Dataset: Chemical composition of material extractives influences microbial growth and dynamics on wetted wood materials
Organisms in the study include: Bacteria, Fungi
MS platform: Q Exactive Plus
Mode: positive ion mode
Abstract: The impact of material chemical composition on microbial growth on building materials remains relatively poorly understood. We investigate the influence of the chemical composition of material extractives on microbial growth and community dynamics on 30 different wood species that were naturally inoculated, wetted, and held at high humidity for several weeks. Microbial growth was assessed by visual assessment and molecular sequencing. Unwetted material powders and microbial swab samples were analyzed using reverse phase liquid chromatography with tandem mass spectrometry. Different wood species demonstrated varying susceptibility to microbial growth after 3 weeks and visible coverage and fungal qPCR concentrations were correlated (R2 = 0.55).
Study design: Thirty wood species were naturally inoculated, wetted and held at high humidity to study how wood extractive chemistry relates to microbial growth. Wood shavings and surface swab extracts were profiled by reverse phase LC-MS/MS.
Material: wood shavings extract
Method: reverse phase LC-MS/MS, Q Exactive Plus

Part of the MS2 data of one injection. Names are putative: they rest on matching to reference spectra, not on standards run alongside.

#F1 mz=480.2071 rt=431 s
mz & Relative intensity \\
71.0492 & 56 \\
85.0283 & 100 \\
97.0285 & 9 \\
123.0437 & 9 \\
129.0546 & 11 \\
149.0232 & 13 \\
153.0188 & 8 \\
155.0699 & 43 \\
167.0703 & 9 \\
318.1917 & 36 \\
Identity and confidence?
The ion is C20H34NO12+. Class: Organooxygen compounds.
Peak formulas, by exact mass: 71.0492: C4H7O+ | 85.0283: C4H5O2+ | 97.0285: C5H5O2+ | 123.0437: C7H7O2+ | 129.0546: C6H9O3+ | 149.0232: C8H5O3+ | 153.0188: C7H5O4+ | 155.0699: C8H11O3+ | 167.0703: C9H11O3+ | 318.1917: C15H28NO6+

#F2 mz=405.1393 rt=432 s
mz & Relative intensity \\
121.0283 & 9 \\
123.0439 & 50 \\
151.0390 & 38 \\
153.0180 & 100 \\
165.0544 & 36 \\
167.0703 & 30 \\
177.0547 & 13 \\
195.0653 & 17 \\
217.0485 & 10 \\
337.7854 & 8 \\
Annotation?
Formula only (level 4): C17H24O11, [M+H]+.
Peak formulas, by exact mass: 121.0283: C7H5O2+ | 123.0439: C7H7O2+ | 151.0390: C8H7O3+ | 153.0180: C7H5O4+ | 165.0544: C9H9O3+ | 167.0703: C9H11O3+ | 177.0547: C10H9O3+ | 195.0653: C10H11O4+ | 217.0485: C12H9O4+

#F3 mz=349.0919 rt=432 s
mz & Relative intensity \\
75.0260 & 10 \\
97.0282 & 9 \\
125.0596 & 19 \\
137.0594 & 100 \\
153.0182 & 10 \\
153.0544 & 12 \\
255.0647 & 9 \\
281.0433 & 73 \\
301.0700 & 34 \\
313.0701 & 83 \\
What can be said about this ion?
Ion C17H17O8+, likely [M+H]+ of C17H16O8; structure open.
Peak formulas, by exact mass: 97.0282: C5H5O2+ | 125.0596: C7H9O2+ | 137.0594: C8H9O2+ | 153.0182: C7H5O4+ | 153.0544: C8H9O3+ | 255.0647: C15H11O4+ loss of C2H6O4 | 281.0433: C16H9O5+ loss of CH8O3 | 301.0700: C16H13O6+ loss of CH4O2 | 313.0701: C17H13O6+ loss of 2 H2O

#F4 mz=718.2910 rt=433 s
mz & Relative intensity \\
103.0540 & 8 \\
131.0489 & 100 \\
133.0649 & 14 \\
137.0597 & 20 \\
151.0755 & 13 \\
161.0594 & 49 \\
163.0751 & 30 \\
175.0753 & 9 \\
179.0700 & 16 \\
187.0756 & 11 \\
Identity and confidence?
Ion C32H48NO17+, likely [M+NH4]+ of C32H44O17; structure open.
Peak formulas, by exact mass: 103.0540: C8H7+ | 131.0489: C9H7O+ | 133.0649: C9H9O+ | 137.0597: C8H9O2+ | 151.0755: C9H11O2+ | 161.0594: C10H9O2+ | 163.0751: C10H11O2+ | 175.0753: C11H11O2+ | 179.0700: C10H11O3+ | 187.0756: C12H11O2+
Ranked candidates for C32H44O17 [M+NH4]+: 14% COc1cc(C=CCOC2OC(CO)C(O)C(O)C2O)ccc1OC(CO)C(O)c1ccc(OC2OC(CO)C(O)C(O)C2O)c(OC)c1 | 3% COc1cc(C=CCO)ccc1OC(CO)C(OC1OC(CO)C(O)C(O)C1O)c1ccc(OC2OC(CO)C(O)C(O)C2O)c(OC)c1 (in silico) | 83% something else

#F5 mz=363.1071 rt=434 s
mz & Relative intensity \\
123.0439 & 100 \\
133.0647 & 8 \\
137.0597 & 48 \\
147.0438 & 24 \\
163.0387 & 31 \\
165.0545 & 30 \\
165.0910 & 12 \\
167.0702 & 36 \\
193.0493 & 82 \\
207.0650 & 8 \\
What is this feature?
The ion is C18H19O8+.
Peak formulas, by exact mass: 123.0439: C7H7O2+ | 133.0647: C9H9O+ | 137.0597: C8H9O2+ | 147.0438: C9H7O2+ | 163.0387: C9H7O3+ | 165.0545: C9H9O3+ | 165.0910: C10H13O2+ | 167.0702: C9H11O3+ | 193.0493: C10H9O4+ | 207.0650: C11H11O4+

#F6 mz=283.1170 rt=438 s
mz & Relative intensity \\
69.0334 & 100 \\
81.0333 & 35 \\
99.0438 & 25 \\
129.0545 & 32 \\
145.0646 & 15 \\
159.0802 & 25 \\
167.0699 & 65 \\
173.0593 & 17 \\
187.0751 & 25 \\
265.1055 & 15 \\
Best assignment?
Ion C14H19O6+, likely [M+H]+ of C14H18O6; structure open.
Peak formulas, by exact mass: 69.0334: C4H5O+ | 81.0333: C5H5O+ | 99.0438: C5H7O2+ | 129.0545: C6H9O3+ | 145.0646: C10H9O+ | 159.0802: C11H11O+ | 167.0699: C9H11O3+ | 173.0593: C11H9O2+ | 187.0751: C12H11O2+ loss of C2H8O4
Ranked candidates for C14H18O6 [M+H]+: 43% COc1cc(C2OCC3C(O)OCC23)cc(OC)c1O | 57% something else

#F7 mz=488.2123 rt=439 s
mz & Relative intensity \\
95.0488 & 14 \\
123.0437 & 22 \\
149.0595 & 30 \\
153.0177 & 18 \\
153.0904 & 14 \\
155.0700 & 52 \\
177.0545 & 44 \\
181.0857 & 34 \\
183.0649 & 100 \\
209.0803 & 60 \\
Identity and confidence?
Ion C22H34NO11+, likely [M+NH4]+ of C22H30O11; structure open.
Peak formulas, by exact mass: 95.0488: C6H7O+ | 123.0437: C7H7O2+ | 149.0595: C9H9O2+ | 153.0177: C7H5O4+ | 153.0904: C9H13O2+ | 155.0700: C8H11O3+ | 177.0545: C10H9O3+ | 181.0857: C10H13O3+ | 183.0649: C9H11O4+ | 209.0803: C11H13O4+
Ranked candidates for C22H30O11 [M+NH4]+: 16% COc1cc(C(O)C(CO)Oc2c(OC)cc(C(O)C(O)CO)cc2OC)cc(OC)c1O (in silico) | 84% something else

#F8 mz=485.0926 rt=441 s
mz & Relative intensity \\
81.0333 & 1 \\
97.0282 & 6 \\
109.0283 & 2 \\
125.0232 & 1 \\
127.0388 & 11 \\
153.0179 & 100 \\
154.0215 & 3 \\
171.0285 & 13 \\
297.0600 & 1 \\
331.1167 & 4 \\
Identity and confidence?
Neutral formula C20H20O14 ([M+H]+); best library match [3,4,5-trihydroxy-6-(3,4,5-trihydroxybenzoyl)oxyoxan-2-yl]methyl 3,4,5-trihydroxybenzoate, SMILES C1(COC(=O)c2cc(O)c(O)c(O)c2)OC(OC(=O)c2cc(O)c(O)c(O)c2)C(O)C(O)C1O. No standard was run, so an isomer is possible.
Peak formulas, by exact mass: 81.0333: C5H5O+ | 97.0282: C5H5O2+ | 109.0283: C6H5O2+ | 127.0388: C6H7O3+ | 153.0179: C7H5O4+ | 171.0285: C7H7O5+ | 297.0600: C13H13O8+

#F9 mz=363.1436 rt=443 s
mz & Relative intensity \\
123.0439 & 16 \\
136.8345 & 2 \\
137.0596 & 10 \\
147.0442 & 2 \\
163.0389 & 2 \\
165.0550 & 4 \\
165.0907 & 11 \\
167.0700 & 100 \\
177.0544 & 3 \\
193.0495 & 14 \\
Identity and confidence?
The ion is C19H23O7+.
Peak formulas, by exact mass: 123.0439: C7H7O2+ | 137.0596: C8H9O2+ | 165.0550: C9H9O3+ | 165.0907: C10H13O2+ | 167.0700: C9H11O3+ | 193.0495: C10H9O4+

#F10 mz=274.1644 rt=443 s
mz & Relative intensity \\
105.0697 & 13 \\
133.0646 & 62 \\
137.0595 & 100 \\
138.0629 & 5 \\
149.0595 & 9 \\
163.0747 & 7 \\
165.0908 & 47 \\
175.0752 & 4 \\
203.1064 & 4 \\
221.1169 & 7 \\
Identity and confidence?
The ion is C13H24NO5+.
Peak formulas, by exact mass: 105.0697: C8H9+ | 133.0646: C9H9O+ | 137.0595: C8H9O2+ | 149.0595: C9H9O2+ | 163.0747: C10H11O2+ | 165.0908: C10H13O2+ | 175.0752: C11H11O2+ loss of C2H13NO3 | 203.1064: C13H15O2+ loss of H9NO3 | 221.1169: C13H17O3+ loss of 2 H2O + NH3

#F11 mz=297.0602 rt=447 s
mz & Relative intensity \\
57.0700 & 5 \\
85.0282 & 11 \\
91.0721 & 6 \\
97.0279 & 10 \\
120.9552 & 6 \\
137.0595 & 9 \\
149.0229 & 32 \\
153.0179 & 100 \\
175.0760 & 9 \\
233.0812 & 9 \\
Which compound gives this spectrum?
Best ion formula, uncertain: C13H13O8+.
Peak formulas, by exact mass: 85.0282: C4H5O2+ | 97.0279: C5H5O2+ | 137.0595: C8H9O2+ | 149.0229: C8H5O3+ | 153.0179: C7H5O4+ | 175.0760: C11H11O2+

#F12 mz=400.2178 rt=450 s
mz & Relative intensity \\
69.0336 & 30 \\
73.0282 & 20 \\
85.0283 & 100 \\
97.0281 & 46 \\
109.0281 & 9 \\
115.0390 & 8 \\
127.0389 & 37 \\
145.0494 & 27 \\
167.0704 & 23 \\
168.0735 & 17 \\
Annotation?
Ion C16H34NO10+, likely [M+NH4]+ of C16H30O10; structure open.
Peak formulas, by exact mass: 69.0336: C4H5O+ | 73.0282: C3H5O2+ | 85.0283: C4H5O2+ | 97.0281: C5H5O2+ | 109.0281: C6H5O2+ | 115.0390: C5H7O3+ | 127.0389: C6H7O3+ | 145.0494: C6H9O4+ | 167.0704: C9H11O3+
Ranked candidates for C16H30O10 [M+NH4]+: 10% CC(C)CCOC1OC(COC2OCC(O)C(O)C2O)C(O)C(O)C1O | 8% CCCCCOC1OC(COC2OCC(O)C(O)C2O)C(O)C(O)C1O (in silico) | 82% something else

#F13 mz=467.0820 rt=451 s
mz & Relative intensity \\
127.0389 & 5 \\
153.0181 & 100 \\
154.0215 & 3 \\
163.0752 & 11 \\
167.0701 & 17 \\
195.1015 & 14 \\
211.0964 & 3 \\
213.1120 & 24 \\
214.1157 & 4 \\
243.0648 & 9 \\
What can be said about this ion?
The ion is C20H19O13+.
Peak formulas, by exact mass: 127.0389: C6H7O3+ | 153.0181: C7H5O4+ | 163.0752: C10H11O2+ | 167.0701: C9H11O3+ | 243.0648: C14H11O4+

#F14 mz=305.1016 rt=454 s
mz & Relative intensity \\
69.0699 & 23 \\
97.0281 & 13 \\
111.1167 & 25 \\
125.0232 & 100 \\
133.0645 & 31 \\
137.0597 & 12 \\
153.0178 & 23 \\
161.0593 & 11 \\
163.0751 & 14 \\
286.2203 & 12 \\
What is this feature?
Ion C16H17O6+, likely [M+H]+ of C16H16O6; structure open.
Peak formulas, by exact mass: 69.0699: C5H9+ | 97.0281: C5H5O2+ | 125.0232: C6H5O3+ | 133.0645: C9H9O+ | 137.0597: C8H9O2+ | 153.0178: C7H5O4+ | 161.0593: C10H9O2+ | 163.0751: C10H11O2+

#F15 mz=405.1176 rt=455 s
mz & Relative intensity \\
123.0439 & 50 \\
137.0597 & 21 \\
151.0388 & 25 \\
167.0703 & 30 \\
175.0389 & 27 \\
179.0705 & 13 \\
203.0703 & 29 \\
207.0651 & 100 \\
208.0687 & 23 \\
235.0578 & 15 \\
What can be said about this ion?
Best ion formula, uncertain: C20H21O9+.
Peak formulas, by exact mass: 123.0439: C7H7O2+ | 137.0597: C8H9O2+ | 151.0388: C8H7O3+ | 167.0703: C9H11O3+ | 175.0389: C10H7O3+ | 179.0705: C10H11O3+ | 203.0703: C12H11O3+ | 207.0651: C11H11O4+

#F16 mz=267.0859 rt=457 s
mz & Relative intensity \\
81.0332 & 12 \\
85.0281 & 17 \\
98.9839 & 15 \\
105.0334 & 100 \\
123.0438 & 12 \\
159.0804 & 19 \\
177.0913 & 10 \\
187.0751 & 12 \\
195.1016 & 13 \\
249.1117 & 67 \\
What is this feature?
The ion is C13H15O6+.
Peak formulas, by exact mass: 81.0332: C5H5O+ | 85.0281: C4H5O2+ | 105.0334: C7H5O+ | 123.0438: C7H7O2+ | 159.0804: C11H11O+ | 177.0913: C11H13O2+ loss of C2H2O4 | 187.0751: C12H11O2+ loss of CH4O4 | 195.1016: C11H15O3+ loss of C2O3

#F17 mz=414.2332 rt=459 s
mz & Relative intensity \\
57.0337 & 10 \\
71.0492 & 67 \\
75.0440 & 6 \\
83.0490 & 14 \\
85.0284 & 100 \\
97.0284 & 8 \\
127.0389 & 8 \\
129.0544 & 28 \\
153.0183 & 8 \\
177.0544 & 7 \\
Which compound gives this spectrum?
Ion C17H36NO10+, likely [M+NH4]+ of C17H32O10; structure open. Class: Fatty Acyls.
Peak formulas, by exact mass: 57.0337: C3H5O+ | 71.0492: C4H7O+ | 75.0440: C3H7O2+ | 83.0490: C5H7O+ | 85.0284: C4H5O2+ | 97.0284: C5H5O2+ | 127.0389: C6H7O3+ | 129.0544: C6H9O3+ | 153.0183: C7H5O4+ | 177.0544: C10H9O3+

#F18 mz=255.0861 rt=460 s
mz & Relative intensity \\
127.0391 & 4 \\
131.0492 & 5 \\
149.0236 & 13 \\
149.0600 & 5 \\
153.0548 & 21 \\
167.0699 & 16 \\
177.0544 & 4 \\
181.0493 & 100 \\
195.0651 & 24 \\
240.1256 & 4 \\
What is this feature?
Ion C12H15O6+, likely [M+H]+ of C12H14O6; structure open.
Peak formulas, by exact mass: 127.0391: C6H7O3+ | 131.0492: C9H7O+ | 149.0236: C8H5O3+ | 149.0600: C9H9O2+ | 153.0548: C8H9O3+ | 167.0699: C9H11O3+ loss of C3H4O3 | 177.0544: C10H9O3+ loss of C2H6O3 | 181.0493: C9H9O4+ loss of C3H6O2 | 195.0651: C10H11O4+ loss of C2H4O2

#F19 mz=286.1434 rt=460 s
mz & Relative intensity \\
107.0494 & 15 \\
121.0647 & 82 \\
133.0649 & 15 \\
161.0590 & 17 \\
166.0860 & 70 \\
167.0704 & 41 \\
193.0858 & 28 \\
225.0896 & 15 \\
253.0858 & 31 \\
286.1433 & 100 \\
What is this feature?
Ion C17H20NO3+, likely [M+H]+ of C17H19NO3; structure open.
Peak formulas, by exact mass: 107.0494: C7H7O+ | 121.0647: C8H9O+ | 133.0649: C9H9O+ | 161.0590: C10H9O2+ | 166.0860: C9H12NO2+ | 167.0704: C9H11O3+ | 193.0858: C11H13O3+ loss of C6H7N | 286.1433: C17H20NO3+ (precursor)

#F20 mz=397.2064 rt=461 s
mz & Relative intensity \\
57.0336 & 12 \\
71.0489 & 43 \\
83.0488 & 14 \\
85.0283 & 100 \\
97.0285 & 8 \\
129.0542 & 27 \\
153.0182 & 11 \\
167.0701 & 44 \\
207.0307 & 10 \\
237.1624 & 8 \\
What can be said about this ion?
Ion C17H33O10+, likely [M+H]+ of C17H32O10; structure open.
Peak formulas, by exact mass: 57.0336: C3H5O+ | 71.0489: C4H7O+ | 83.0488: C5H7O+ | 85.0283: C4H5O2+ | 97.0285: C5H5O2+ | 129.0542: C6H9O3+ | 153.0182: C7H5O4+ | 167.0701: C9H11O3+
Ranked candidates for C17H32O10 [M+H]+: 10% CCC(C)COC1OC(COC2OC(C)C(O)C(O)C2O)C(O)C(O)C1O | 5% CCCC(C)OC1OC(COC2OC(C)C(O)C(O)C2O)C(O)C(O)C1O | 85% something else
